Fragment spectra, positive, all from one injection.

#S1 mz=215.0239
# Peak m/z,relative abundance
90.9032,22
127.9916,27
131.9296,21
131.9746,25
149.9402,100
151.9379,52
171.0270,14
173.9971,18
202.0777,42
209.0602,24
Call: Unassigned. Retention time: 14.0 min. Energy setting: 25.

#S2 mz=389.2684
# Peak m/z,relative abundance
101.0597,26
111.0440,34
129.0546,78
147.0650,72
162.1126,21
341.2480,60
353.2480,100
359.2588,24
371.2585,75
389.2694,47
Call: The ion is C24H37O4+. Estimated probability 0.98. Retention time: 14.0 min. Energy setting: 25.
Fragment ions: m/z 101.0597 C5H9O2+; m/z 111.0440 C6H7O2+; m/z 129.0546 C6H9O3+; m/z 147.0650 C6H11O4+; m/z 341.2480 C23H33O2+ (loss of CH4O2); m/z 353.2480 C24H33O2+ (loss of 2 H2O); m/z 359.2588 C23H35O3+ (loss of CH2O); m/z 371.2585 C24H35O3+ (loss of H2O); m/z 389.2694 C24H37O4+ precursor

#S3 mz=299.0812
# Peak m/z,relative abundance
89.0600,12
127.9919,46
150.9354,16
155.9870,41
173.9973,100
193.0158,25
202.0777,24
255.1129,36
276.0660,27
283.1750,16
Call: No confident match or formula. Retention time: 14.0 min. Energy setting: 25.

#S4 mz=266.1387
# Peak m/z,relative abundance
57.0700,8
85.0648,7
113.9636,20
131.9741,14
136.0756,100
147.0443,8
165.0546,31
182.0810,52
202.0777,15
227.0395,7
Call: The ion is C14H20NO4+. Likely class: Carboxylic acids and derivatives. Estimated probability 1.00. Retention time: 14.0 min. Energy setting: 25.
Fragment ions: m/z 57.0700 C4H9+; m/z 85.0648 C5H9O+; m/z 136.0756 C8H10NO+; m/z 147.0443 C9H7O2+; m/z 165.0546 C9H9O3+; m/z 182.0810 C9H12NO3+ (loss of C5H8O)

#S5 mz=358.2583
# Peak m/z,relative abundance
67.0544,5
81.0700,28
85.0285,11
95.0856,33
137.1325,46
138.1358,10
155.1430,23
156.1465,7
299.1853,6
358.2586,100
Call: The ion is C19H36NO5+. Estimated probability 0.96. Retention time: 14.1 min. Energy setting: 25.
Fragment ions: m/z 67.0544 C5H7+; m/z 81.0700 C6H9+; m/z 85.0285 C4H5O2+; m/z 95.0856 C7H11+; m/z 137.1325 C10H17+; m/z 155.1430 C10H19O+; m/z 299.1853 C16H27O5+ (loss of C3H9N); m/z 358.2586 C19H36NO5+ precursor

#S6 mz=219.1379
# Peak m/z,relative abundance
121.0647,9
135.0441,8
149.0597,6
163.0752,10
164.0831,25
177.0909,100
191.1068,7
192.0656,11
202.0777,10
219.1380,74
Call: The ion is C14H19O2+. Estimated probability 0.99. Retention time: 14.1 min. Energy setting: 25.
Structure candidates for C14H18O2 [M+H]+, most likely first: 2,2,7,7-tetramethyl-3,6-dihydrofuro[3,2-g][1]benzofuran, CC1(C)Cc2ccc3c(c2O1)OC(C)(C)C3: 0.12; 3,8-dimethyl-2,3,4,7,8,9-hexahydropyrano[2,3-g]chromene, CC1COc2cc3c(cc2C1)OCC(C)C3: 0.05; 2,2-dimethyl-7-(2-methylprop-2-enoxy)-3H-1-benzofuran, C=C(C)COc1cccc2c1OC(C)(C)C2: 0.04; something else: 0.79
Fragment ions: m/z 121.0647 C8H9O+ (loss of C6H10O); m/z 135.0441 C8H7O2+ (loss of C6H12); m/z 149.0597 C9H9O2+ (loss of C5H10); m/z 163.0752 C10H11O2+ (loss of C4H8); m/z 164.0831 C10H12O2+•; m/z 177.0909 C11H13O2+ (loss of C3H6); m/z 191.1068 C12H15O2+ (loss of C2H4); m/z 219.1380 C14H19O2+ precursor

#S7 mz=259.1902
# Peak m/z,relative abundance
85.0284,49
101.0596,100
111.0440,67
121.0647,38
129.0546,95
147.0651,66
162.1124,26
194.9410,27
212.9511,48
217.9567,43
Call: C14H27O4+; most likely C14H26O4 as [M+H]+. No structure assigned. Estimated probability 0.96. Retention time: 14.2 min. Energy setting: 25.
Structure candidates for C14H26O4 [M+H]+, most likely first: Mono(2-ethylhexyl) adipate, CCCCC(CC)COC(=O)CCCCC(=O)O: 0.11; Diisobutyl adipate, CC(C)COC(=O)CCCCC(=O)OCC(C)C: 0.06; dibutyladipate, CCCCOC(=O)CCCCC(=O)OCCCC: 0.04; something else: 0.79
Fragment ions: m/z 85.0284 C4H5O2+; m/z 101.0596 C5H9O2+; m/z 111.0440 C6H7O2+; m/z 121.0647 C8H9O+; m/z 129.0546 C6H9O3+; m/z 147.0651 C6H11O4+

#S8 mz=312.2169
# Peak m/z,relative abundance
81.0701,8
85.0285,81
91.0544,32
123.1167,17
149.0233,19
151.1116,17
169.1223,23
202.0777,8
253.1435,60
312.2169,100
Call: Level 3: CAR 10:2 | C17H29NO4 | [M+H]+. Double-bond position and branching are not determined. Retention time: 14.2 min. Energy setting: 25.
Fragment ions: m/z 81.0701 C6H9+; m/z 85.0285 C4H5O2+; m/z 91.0544 C7H7+; m/z 123.1167 C9H15+; m/z 149.0233 C8H5O3+; m/z 151.1116 C10H15O+; m/z 169.1223 C10H17O2+; m/z 253.1435 C14H21O4+ (loss of C3H9N); m/z 312.2169 C17H30NO4+ precursor

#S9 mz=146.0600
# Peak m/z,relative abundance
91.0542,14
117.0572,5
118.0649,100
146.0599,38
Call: The ion is C9H8NO+. Estimated probability 1.00. Retention time: 14.2 min. Energy setting: 25.
Fragment ions: m/z 91.0542 C7H7+ (loss of C2HNO); m/z 118.0649 C8H8N+ (loss of CO); m/z 146.0599 C9H8NO+ precursor

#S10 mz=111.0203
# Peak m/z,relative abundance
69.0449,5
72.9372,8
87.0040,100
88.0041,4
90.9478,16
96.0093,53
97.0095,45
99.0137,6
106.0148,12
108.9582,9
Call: No annotation. Retention time: 14.3 min. Energy setting: 25.

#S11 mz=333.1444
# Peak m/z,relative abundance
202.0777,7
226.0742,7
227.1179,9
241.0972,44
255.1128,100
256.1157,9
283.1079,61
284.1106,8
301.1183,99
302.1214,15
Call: C17H21N2O5+; most likely C17H20N2O5 as [M+H]+. No structure assigned. Estimated probability 0.98. Retention time: 14.3 min. Energy setting: 25.
Fragment ions: m/z 227.1179 C14H15N2O+; m/z 241.0972 C14H13N2O2+ (loss of C3H8O3); m/z 255.1128 C15H15N2O2+ (loss of C2H6O3); m/z 283.1079 C16H15N2O3+ (loss of CH6O2); m/z 301.1183 C16H17N2O4+ (loss of CH4O)

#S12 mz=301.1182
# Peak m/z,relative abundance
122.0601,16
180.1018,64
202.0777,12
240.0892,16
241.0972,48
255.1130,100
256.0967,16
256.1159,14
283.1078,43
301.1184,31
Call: The ion is C16H17N2O4+. Estimated probability 0.99. Retention time: 14.3 min. Energy setting: 25.
Fragment ions: m/z 122.0601 C7H8NO+; m/z 180.1018 C10H14NO2+; m/z 240.0892 C14H12N2O2+•; m/z 241.0972 C14H13N2O2+ (loss of C2H4O2); m/z 255.1130 C15H15N2O2+ (loss of CH2O2); m/z 256.0967 C15H14NO3+ (loss of CH3NO); m/z 283.1078 C16H15N2O3+ (loss of H2O); m/z 301.1184 C16H17N2O4+ precursor

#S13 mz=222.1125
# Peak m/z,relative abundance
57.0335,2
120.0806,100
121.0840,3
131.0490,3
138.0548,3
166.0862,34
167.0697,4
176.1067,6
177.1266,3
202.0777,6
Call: Level 2: C12H15NO3 | [M+H]+ | CCC(=O)NC(Cc1ccccc1)C(=O)O. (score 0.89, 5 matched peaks). Retention time: 14.3 min. Energy setting: 25.
Fragment ions: m/z 57.0335 C3H5O+; m/z 120.0806 C8H10N+ phenylalanine immonium; m/z 131.0490 C9H7O+ (loss of C3H9NO2); m/z 166.0862 C9H12NO2+ (*NC(Cc1ccccc1)C(=O)O); m/z 176.1067 C11H14NO+ (loss of CH2O2)

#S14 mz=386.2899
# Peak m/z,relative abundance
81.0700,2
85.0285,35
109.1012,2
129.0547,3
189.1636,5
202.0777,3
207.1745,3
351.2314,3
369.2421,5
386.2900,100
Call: acylcarnitine; CAR 14:1;O; C21H39NO5; [M+H]+. Only the carbons, unsaturation and extra oxygens of the chain are known. Retention time: 14.4 min. Energy setting: 25.
Fragment ions: m/z 81.0700 C6H9+; m/z 85.0285 C4H5O2+; m/z 109.1012 C8H13+; m/z 129.0547 C6H9O3+; m/z 189.1636 C14H21+; m/z 207.1745 C14H23O+; m/z 386.2900 C21H40NO5+ precursor

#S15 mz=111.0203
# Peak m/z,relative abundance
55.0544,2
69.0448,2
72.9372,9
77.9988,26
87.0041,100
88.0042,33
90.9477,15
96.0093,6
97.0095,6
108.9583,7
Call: No confident match or formula. Retention time: 14.4 min. Energy setting: 25.

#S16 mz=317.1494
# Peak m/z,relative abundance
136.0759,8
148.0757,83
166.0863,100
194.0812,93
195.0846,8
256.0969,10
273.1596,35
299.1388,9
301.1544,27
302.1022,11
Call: The ion is C17H21N2O4+. Estimated probability 0.99. Retention time: 14.4 min. Energy setting: 25.
Fragment ions: m/z 136.0759 C8H10NO+; m/z 148.0757 C9H10NO+; m/z 166.0863 C9H12NO2+; m/z 194.0812 C10H12NO3+; m/z 256.0969 C15H14NO3+ (loss of C2H7NO); m/z 273.1596 C16H21N2O2+ (loss of CO2); m/z 299.1388 C17H19N2O3+ (loss of H2O)

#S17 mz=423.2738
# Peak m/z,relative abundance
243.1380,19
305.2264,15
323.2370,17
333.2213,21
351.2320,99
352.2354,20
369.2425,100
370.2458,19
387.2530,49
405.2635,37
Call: Level 3: related to the [M+H]+ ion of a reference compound, CCC(CO)OC(=O)CCC(C)C1CCC2C3C(=O)CC4CC(O)CCC4(C)C3CC(=O)C12C, with -C4H6 (-54.0470 Da). Ion C24H39O6+, neutral C24H38O6. Treat the relationship as a lead only. Retention time: 14.4 min. Energy setting: 25.
Fragment ions: m/z 305.2264 C23H29+; m/z 323.2370 C23H31O+; m/z 333.2213 C24H29O+ (loss of H10O5); m/z 351.2320 C24H31O2+ (loss of H8O4); m/z 369.2425 C24H33O3+ (loss of 3 H2O); m/z 387.2530 C24H35O4+ (loss of 2 H2O); m/z 405.2635 C24H37O5+ (loss of H2O)

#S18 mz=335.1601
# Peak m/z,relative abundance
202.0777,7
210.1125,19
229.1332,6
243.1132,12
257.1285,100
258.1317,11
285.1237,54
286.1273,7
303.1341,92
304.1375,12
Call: C17H23N2O5+; most likely C17H22N2O5 as [M+H]+. No structure assigned. Estimated probability 0.99. Retention time: 14.4 min. Energy setting: 25.
Fragment ions: m/z 210.1125 C11H16NO3+; m/z 229.1332 C14H17N2O+; m/z 243.1132 C14H15N2O2+ (loss of C3H8O3); m/z 257.1285 C15H17N2O2+ (loss of C2H6O3); m/z 285.1237 C16H17N2O3+ (loss of CH6O2); m/z 303.1341 C16H19N2O4+ (loss of CH4O)

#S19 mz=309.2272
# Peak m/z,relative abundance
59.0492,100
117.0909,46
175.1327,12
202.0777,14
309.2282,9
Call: C15H33O6+; most likely C15H32O6 as [M+H]+. No structure assigned. Likely class: Organooxygen compounds. Estimated probability 1.00. Retention time: 14.4 min. Energy setting: 25.
Structure candidates for C15H32O6 [M+H]+, most likely first: PPG (5), CC(O)COC(C)COC(C)COC(C)COC(C)CO: 0.30; something else: 0.70
Fragment ions: m/z 59.0492 C3H7O+; m/z 117.0909 C6H13O2+; m/z 175.1327 C9H19O3+; m/z 309.2282 C15H33O6+ precursor

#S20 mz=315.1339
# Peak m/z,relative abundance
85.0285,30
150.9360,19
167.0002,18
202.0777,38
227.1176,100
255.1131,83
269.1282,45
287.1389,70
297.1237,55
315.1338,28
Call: C17H19N2O4+; most likely C17H18N2O4 as [M+H]+. No structure assigned. Estimated probability 0.93. Retention time: 14.4 min. Energy setting: 25.
Fragment ions: m/z 85.0285 C4H5O2+; m/z 227.1176 C14H15N2O+ (loss of C3H4O3); m/z 255.1131 C15H15N2O2+ (loss of C2H4O2); m/z 269.1282 C16H17N2O2+ (loss of CH2O2); m/z 287.1389 C16H19N2O3+ (loss of CO); m/z 297.1237 C17H17N2O3+ (loss of H2O); m/z 315.1338 C17H19N2O4+ precursor

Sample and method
Organism: Homo sapiens
Instrument: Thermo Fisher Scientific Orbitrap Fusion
Sample: clinical group: maternal vitamin D deficient (25-D <20 ng/mL); extract: methanol; material: infant stool; chromatography: Reversed phase; Phenomenex Luna C18 (100 mm x 1 mm, 3-micron, 100 angstrom Pore); vitamin d status: Low
Dataset: Maternal Vitamin D Status Influences Neuroactive Metabolites in Breast Milk and Shapes the Infant Gut Metabolome
